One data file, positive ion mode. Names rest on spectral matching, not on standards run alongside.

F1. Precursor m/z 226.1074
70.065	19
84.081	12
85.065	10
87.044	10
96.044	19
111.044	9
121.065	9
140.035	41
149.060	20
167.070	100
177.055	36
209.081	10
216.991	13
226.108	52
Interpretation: Fragment formulas: 167.070 C9H11O3+, 140.035 C6H6NO3+. Likely formula C11H15NO4 ([M+H]+, ion C11H16NO4+). Estimated probability 0.92. Observed at 0.4 min.

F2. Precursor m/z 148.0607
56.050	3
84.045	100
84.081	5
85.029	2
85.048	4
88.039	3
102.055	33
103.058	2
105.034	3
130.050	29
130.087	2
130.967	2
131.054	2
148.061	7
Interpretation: Neutral losses: CH2O2 (formic acid (or H2O + CO)) to 102.055. [M+H]+ of glutamic acid (C5H9NO4); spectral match. NC(CCC(=O)O)C(=O)O Stereochemistry is not determined. Belongs to Organic acids and derivatives > Carboxylic acids and derivatives. Observed at 0.4 min.

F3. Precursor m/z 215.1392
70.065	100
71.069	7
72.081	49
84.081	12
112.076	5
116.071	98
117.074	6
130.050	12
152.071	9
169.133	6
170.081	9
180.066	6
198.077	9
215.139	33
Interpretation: Characteristic ions: 72.081 valine immonium, 70.065 pyrrolinium (proline/pyrrolidine immonium). Tentative: Valylproline (C10H18N2O3, [M+H]+), CC(C)C(N)C(=O)N1CCCC1C(=O)O, or a close isomer. Could also be H-Pro-Val-OH (CC(C)C(NC(=O)C1CCCN1)C(=O)O). Class: Organic acids and derivatives > Carboxylic acids and derivatives. Observed at 0.4 min.

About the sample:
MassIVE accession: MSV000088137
